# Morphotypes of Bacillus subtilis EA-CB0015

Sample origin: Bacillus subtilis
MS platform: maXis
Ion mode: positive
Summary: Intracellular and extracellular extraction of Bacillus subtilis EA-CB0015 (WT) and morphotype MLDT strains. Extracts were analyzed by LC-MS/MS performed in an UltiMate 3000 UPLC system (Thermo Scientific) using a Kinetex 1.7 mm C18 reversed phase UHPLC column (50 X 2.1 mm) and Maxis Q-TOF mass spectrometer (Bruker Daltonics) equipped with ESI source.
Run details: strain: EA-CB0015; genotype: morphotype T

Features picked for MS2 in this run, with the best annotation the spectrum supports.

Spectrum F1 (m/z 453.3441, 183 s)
453.342,999 C24H45N4O4+ (precursor)
209.166,986 C12H21N2O+
435.334,842 C24H43N4O3+ loss of H2O
322.249,754 C18H32N3O2+ loss of C6H13NO2
226.191,500 C12H24N3O+
114.092,431 C6H12NO+
228.160,398 C12H22NO3+
227.179,232 C17H23+
323.248,192
96.086,150
340.261,144 C18H34N3O3+ loss of C6H11NO
436.332,140
210.169,134
185.102,128
136.076,127 C8H10NO+
339.282,112 C23H35N2+ loss of CH10N2O4
168.064,104
291.134,95
229.157,93
181.097,90 C9H13N2O2+
254.150,84 C12H20N3O3+ loss of C12H25NO
196.133,82 C11H18NO2+
253.159,77
194.117,76 C11H16NO2+
227.100,75
321.261,75
242.076,74
308.120,74
ID: The ion is C24H45N4O4+.

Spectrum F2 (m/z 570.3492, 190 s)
245.112,999 C5H17N4O7+
213.160,347 C11H21N2O2+
185.164,281
246.112,126 C14H16NO3+
358.192,52 C11H28N5O8+
211.147,47
186.169,43
212.143,34
215.137,33
136.074,32
195.119,26
215.124,25
214.158,24
120.081,24
180.096,23
199.110,23
211.113,22
350.131,22
197.097,21
183.156,21
196.092,21
423.294,20
ID: Ion C27H48N5O8+, likely [M+H]+ of C27H47N5O8; structure open. Likely class: Polypeptides.

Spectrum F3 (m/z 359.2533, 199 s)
236.201,999 C15H26NO+ loss of C3H9NO4
254.213,589 C15H28NO2+ loss of C3H7NO3
341.242,342 C18H33N2O4+ loss of H2O
237.208,193
341.177,124
208.207,119 C14H26N+ loss of C4H9NO5
255.213,104
272.221,99 C15H30NO3+ loss of C3H5NO2
279.245,97 C17H31N2O+ loss of CH4O4
237.181,93 C10H25N2O4+ loss of C8H10O
131.085,79 C10H11+
196.114,79 C14H14N+ loss of C4H21NO5
236.126,78
146.057,75
136.092,72
359.250,72
153.143,71
226.220,70
277.094,65
198.148,64 C11H20NO2+ loss of C7H15NO3
187.100,62
342.243,59
95.091,58
252.198,55 C15H26NO2+ loss of C3H9NO3
188.068,53
192.032,53
170.062,52 C11H8NO+ loss of C7H27NO4
112.079,51
ID: Formula only (level 4): C18H34N2O5, [M+H]+.

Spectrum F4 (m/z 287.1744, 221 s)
123.093,999 C7H11N2+ loss of C10H12O2
122.097,595 C8H12N+ loss of C9H11NO2
137.108,556 C8H13N2+ loss of C9H10O2
287.174,485 C17H23N2O2+ (precursor)
138.115,350
139.124,236 C8H15N2+ loss of C9H8O2
103.054,145 C8H7+ loss of C9H16N2O2
172.109,120
105.070,115 C8H9+ loss of C9H14N2O2
241.172,114 C16H21N2+ loss of CH2O2
120.083,105
259.137,101
107.051,98 C7H7O+ loss of C10H16N2O
124.095,98
107.073,95
272.152,95
121.085,89
160.114,88 C11H14N+ loss of C6H9NO2
135.095,68
155.086,68 C12H11+ loss of C5H12N2O2
200.137,68
131.047,68
95.061,65 C5H7N2+ loss of C12H16O2
168.086,56
181.098,56 C9H13N2O2+ loss of C8H10
187.113,54 C13H15O+ loss of C4H8N2O
140.104,48
132.081,47 C9H10N+ loss of C8H13NO2
ID: Ion C17H23N2O2+, likely [M+H]+ of C17H22N2O2; structure open. Likely class: Carboxylic acids and derivatives.

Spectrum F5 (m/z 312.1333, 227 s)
295.106,999 C17H15N2O3+ loss of NH3
156.081,446 C11H10N+ loss of C6H8N2O3
296.109,223
312.131,202
188.070,177 C11H10NO2+ loss of C6H8N2O
194.096,122 C14H12N+ loss of C3H6N2O3
146.060,96 C9H8NO+ loss of C8H10N2O2
168.082,75 C12H10N+ loss of C5H8N2O3
157.083,75
266.126,74
222.093,66 C15H12NO+ loss of C2H6N2O2
241.094,64
170.096,61 C12H12N+ loss of C5H6N2O3
267.116,52 C16H15N2O2+ loss of CH3NO
129.069,51 C10H9+ loss of C7H9N3O3
157.059,45
195.099,45
108.044,43 C6H6NO+
240.106,42
189.073,42
206.091,42
214.083,40
130.065,37
223.102,35
223.118,34
196.074,33
208.108,32
182.098,30
ID: The ion is C17H18N3O3+.

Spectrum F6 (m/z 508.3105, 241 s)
120.067,999 C4H10NO3+
328.247,431 C18H34NO4+ loss of C6H12O6
310.236,156 C18H32NO3+ loss of C6H14O7
102.055,144 C4H8NO2+
329.246,76 C22H33O2+ loss of C2H13NO8
209.189,74 C14H25O+
191.179,62 C14H23+
135.117,59 C10H15+
282.240,44
121.071,40
311.243,39
248.199,36
121.102,35
130.059,35
283.241,33
129.101,32
97.108,31
149.135,29
274.932,29
398.989,29
174.126,27
122.108,25
196.098,25
199.064,25
203.081,25
123.118,25
329.069,24
363.180,24
ID: Ion C24H46NO10+, likely [M+H]+ of C24H45NO10; structure open. Likely class: Fatty Acyls.

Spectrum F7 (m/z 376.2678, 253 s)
106.051,999 C3H8NO3+
133.101,159 C10H13+
340.249,150 C19H34NO4+ loss of 2 H2O
95.088,137
135.116,125 C10H15+
322.236,119
119.086,117 C9H11+
109.102,111 C8H13+
107.055,88
294.239,86
235.201,82
107.083,71
284.188,60
147.121,59
97.063,54
121.102,50 C9H13+
331.220,45
122.105,41
218.194,41
323.234,40
127.119,39
217.199,39
96.049,37
304.203,37
295.249,37
177.162,36
219.089,36
247.933,36
ID: Ion C19H38NO6+, likely [M+H]+ of C19H37NO6; structure open.
Ranked candidates for C19H37NO6 [M+H]+: O=C(CCCCCCCC(O)CCCCCCCO)NC(CO)C(=O)O (in silico), p=0.07; O=C(CCCCCCCCC(O)CCCCCCO)NC(CO)C(=O)O (in silico), p=0.07; none of these, p=0.86

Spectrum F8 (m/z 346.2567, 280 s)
106.051,999 C3H8NO3+
109.102,134 C8H13+
121.098,128
120.065,128 C4H10NO3+
163.148,121 C12H19+ loss of C6H17NO5
310.237,102 C18H32NO3+ loss of 2 H2O
123.117,102 C9H15+
135.116,89 C10H15+
97.068,76
149.136,71
102.055,56 C4H8NO2+
106.024,54
95.087,50
205.192,45
223.209,45
111.082,43 C7H11O+
179.123,42
240.830,39
311.237,39
197.189,37
264.235,36
328.250,36
110.095,34
182.074,34
125.100,33
280.231,33
97.106,32
187.031,32
ID: Ion formula probably C18H36NO5+. Likely class: Carboxylic acids and derivatives.

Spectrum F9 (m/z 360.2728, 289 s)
120.067,999 C4H10NO3+
102.056,365 C4H8NO2+
324.253,125 C19H34NO3+ loss of 2 H2O
278.247,106 C18H32NO+ loss of CH6O4
223.206,100 C15H27O+ loss of C4H11NO4
135.118,89 C10H15+
149.131,83
109.103,76 C8H13+
325.254,55
146.060,42 C9H8NO+
97.070,40
110.097,40 C7H12N+
280.966,37
296.274,32
121.050,32
107.086,31
96.860,30
192.154,29
121.080,29
103.058,27
227.004,27
341.231,26
228.090,25
ID: Ion C19H38NO5+, likely [M+H]+ of C19H37NO5; structure open. Likely class: Carboxylic acids and derivatives.
Ranked candidates for C19H37NO5 [M+H]+: CC(O)C(NC(=O)CCCCCCCCCCCCCCO)C(=O)O (in silico), p=0.09; CCCCCCCCCCCCC(O)CC(=O)NC(C(=O)O)C(C)O (in silico), p=0.05; 4-hydroxy-2-(3-hydroxypentadecanoylamino)butanoic acid, CCCCCCCCCCCCC(O)CC(=O)NC(CCO)C(=O)O (in silico), p=0.03; none of these, p=0.83

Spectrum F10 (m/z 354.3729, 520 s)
354.371,999 C23H48NO+ (precursor)
284.294,516 C18H38NO+ loss of C5H10
285.298,82
139.080,44
97.070,36
186.192,36
172.176,30
101.085,29
116.107,29 C6H14NO+
135.124,29
139.116,23
175.120,23
310.312,23 C20H40NO+ loss of C3H8
136.120,21
188.911,21
135.094,21
159.164,21
177.157,21
284.216,21
223.171,20
ID: Ion C23H48NO+, likely [M+H]+ of C23H47NO; structure open.

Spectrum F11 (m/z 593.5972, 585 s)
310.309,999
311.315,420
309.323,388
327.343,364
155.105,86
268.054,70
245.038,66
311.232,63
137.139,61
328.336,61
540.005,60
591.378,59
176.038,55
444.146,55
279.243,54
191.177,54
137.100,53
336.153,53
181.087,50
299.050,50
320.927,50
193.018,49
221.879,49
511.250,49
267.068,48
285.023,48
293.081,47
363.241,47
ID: No confident match or formula.

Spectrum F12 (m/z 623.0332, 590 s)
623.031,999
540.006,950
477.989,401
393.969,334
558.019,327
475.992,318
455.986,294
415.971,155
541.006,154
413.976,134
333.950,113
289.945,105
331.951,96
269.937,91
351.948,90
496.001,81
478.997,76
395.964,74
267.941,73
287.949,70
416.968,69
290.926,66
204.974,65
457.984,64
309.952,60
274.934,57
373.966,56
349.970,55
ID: Unknown.

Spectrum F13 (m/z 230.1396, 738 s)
230.139,999 C12H16N5+ (precursor)
124.086,412 C6H10N3+ loss of C6H6N2
148.087,326 C8H10N3+ loss of C4H6N2
107.060,188 C6H7N2+ loss of C6H9N3
149.082,161 C7H9N4+ loss of C5H7N
189.114,89 C10H13N4+ loss of C2H3N
172.086,73 C10H10N3+ loss of C2H6N2
150.083,37
125.089,32
214.125,26
190.115,25
213.105,25
122.060,23
118.968,22
108.066,21
190.073,20
228.129,17
132.959,16
120.963,16
136.095,16
105.051,15
228.272,15
ID: The ion is C12H16N5+. Likely class: Diazines.
